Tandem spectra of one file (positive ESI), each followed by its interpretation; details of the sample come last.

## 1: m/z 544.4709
m/z 81.070 intensidad 100 (C6H9+)
m/z 95.085 intensidad 64 (C7H11+)
m/z 252.231 intensidad 54 (C16H30NO+)
m/z 257.226 intensidad 48 (C19H29+)
m/z 109.101 intensidad 32 (C8H13+)
m/z 526.461 intensidad 28 (C35H60NO2+ (loss of H2O))
m/z 60.044 intensidad 28 (C2H6NO+)
m/z 145.101 intensidad 28 (C11H13+)
m/z 274.252 intensidad 26 (C19H32N+)
m/z 67.054 intensidad 25 (C5H7+)
Identity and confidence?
Ion formula C35H62NO3+; adduct and structure open. Elutes at 9.8 min.

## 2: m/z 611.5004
m/z 167.106 intensidad 100 (C10H15O2+)
m/z 121.101 intensidad 60
m/z 81.070 intensidad 56 (C6H9+)
m/z 125.059 intensidad 39 (C7H9O2+)
m/z 185.117 intensidad 33 (C10H17O3+)
m/z 79.054 intensidad 26 (C6H7+)
m/z 149.096 intensidad 21 (C10H13O+)
m/z 93.070 intensidad 21 (C7H9+)
m/z 593.491 intensidad 17 (C40H65O3+ (loss of H2O))
m/z 95.085 intensidad 16 (C7H11+)
What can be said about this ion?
C40H67O4+ fits the precursor and fragments; [M+H]+ of C40H66O4. Structure not assigned. Elutes at 11.8 min.

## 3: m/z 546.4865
m/z 276.268 intensidad 100 (C19H34N+)
m/z 252.231 intensidad 70 (C16H30NO+)
m/z 69.070 intensidad 39 (C5H9+)
m/z 95.085 intensidad 33 (C7H11+)
m/z 81.070 intensidad 32 (C6H9+)
m/z 83.085 intensidad 24 (C6H11+)
m/z 528.476 intensidad 21 (C35H62NO2+ (loss of H2O))
m/z 97.101 intensidad 20 (C7H13+)
m/z 105.070 intensidad 20 (C8H9+)
m/z 109.101 intensidad 19 (C8H13+)
What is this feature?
Ion formula C35H64NO3+; adduct and structure open. Elutes at 9.5 min.

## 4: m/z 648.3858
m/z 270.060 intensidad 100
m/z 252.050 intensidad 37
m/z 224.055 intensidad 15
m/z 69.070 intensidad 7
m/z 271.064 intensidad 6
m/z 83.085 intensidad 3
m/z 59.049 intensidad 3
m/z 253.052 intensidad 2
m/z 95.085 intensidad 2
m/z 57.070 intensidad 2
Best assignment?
Unassigned. Elutes at 8.8 min.

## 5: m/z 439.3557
m/z 69.070 intensidad 100 (C5H9+)
m/z 83.085 intensidad 57 (C6H11+)
m/z 85.065 intensidad 54 (C5H9O+)
m/z 439.356 intensidad 40 (precursor)
m/z 113.059 intensidad 26 (C6H9O2+)
m/z 301.215 intensidad 19 (C20H29O2+)
m/z 173.096 intensidad 12 (C12H13O+)
m/z 55.054 intensidad 11 (C4H7+)
m/z 81.070 intensidad 9 (C6H9+)
m/z 57.070 intensidad 9 (C4H9+)
What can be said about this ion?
Ion formula C30H47O2+; adduct and structure open. Elutes at 10.1 min.

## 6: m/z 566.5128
m/z 276.268 intensidad 100 (C19H34N+)
m/z 184.169 intensidad 60 (C11H22NO+)
m/z 201.163 intensidad 18 (C15H21+)
m/z 69.070 intensidad 17 (C5H9+)
m/z 56.050 intensidad 16 (C3H6N+)
m/z 259.241 intensidad 15 (C19H31+)
m/z 96.081 intensidad 14 (C6H10N+)
m/z 272.257 intensidad 14 (C16H34NO2+)
m/z 95.085 intensidad 13 (C7H11+)
m/z 83.085 intensidad 13 (C6H11+)
Which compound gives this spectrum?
Ion formula C35H68NO4+; adduct and structure open. Elutes at 10.4 min.

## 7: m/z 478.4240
m/z 81.070 intensidad 100 (C6H9+)
m/z 95.085 intensidad 63 (C7H11+)
m/z 127.111 intensidad 48 (C8H15O+)
m/z 109.101 intensidad 45 (C8H13+)
m/z 125.096 intensidad 36 (C8H13O+)
m/z 69.070 intensidad 32 (C5H9+)
m/z 123.117 intensidad 27 (C9H15+)
m/z 137.132 intensidad 23 (C10H17+)
m/z 149.132 intensidad 22 (C11H17+)
m/z 71.049 intensidad 22 (C4H7O+)
Which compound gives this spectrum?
Ion formula C30H56NO3+; adduct and structure open. Elutes at 9.3 min.

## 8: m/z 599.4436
m/z 187.111 intensidad 100 (C13H15O+)
m/z 225.163 intensidad 84 (C17H21+)
m/z 223.147 intensidad 81 (C17H19+)
m/z 123.116 intensidad 70 (C9H15+)
m/z 297.220 intensidad 67 (C21H29O+)
m/z 279.210 intensidad 45 (C21H27+)
m/z 95.085 intensidad 35 (C7H11+)
m/z 81.070 intensidad 32 (C6H9+)
m/z 173.132 intensidad 30 (C13H17+)
m/z 599.437 intensidad 30 (precursor)
What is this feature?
Best ion formula, uncertain: C41H59O3+. Elutes at 10.2 min.

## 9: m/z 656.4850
m/z 183.101 intensidad 100 (C10H15O3+)
m/z 109.101 intensidad 66 (C8H13+)
m/z 95.085 intensidad 66 (C7H11+)
m/z 165.091 intensidad 43 (C10H13O2+)
m/z 81.070 intensidad 42 (C6H9+)
m/z 135.116 intensidad 31 (C10H15+)
m/z 69.070 intensidad 28 (C5H9+)
m/z 121.101 intensidad 28
m/z 107.085 intensidad 27 (C8H11+)
m/z 67.054 intensidad 23 (C5H7+)
Best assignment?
Best formula C40H65NO6 as [M+H]+; not identified further. Elutes at 9.7 min.

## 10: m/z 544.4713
m/z 81.070 intensidad 100 (C6H9+)
m/z 252.231 intensidad 69 (C16H30NO+)
m/z 95.085 intensidad 66 (C7H11+)
m/z 257.226 intensidad 53 (C19H29+)
m/z 526.460 intensidad 38 (C35H60NO2+ (loss of H2O))
m/z 145.101 intensidad 36 (C11H13+)
m/z 109.101 intensidad 33 (C8H13+)
m/z 60.044 intensidad 32 (C2H6NO+)
m/z 105.070 intensidad 31 (C8H9+)
m/z 274.252 intensidad 29 (C19H32N+)
Annotation?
Ion formula C35H62NO3+; adduct and structure open. Elutes at 9.2 min.

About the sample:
Sample origin: Alternaria
Acquired on: Q Exactive
This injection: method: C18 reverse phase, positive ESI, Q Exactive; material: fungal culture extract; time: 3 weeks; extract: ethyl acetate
Project: Chemical and Genetic Fungal Diversity
Repository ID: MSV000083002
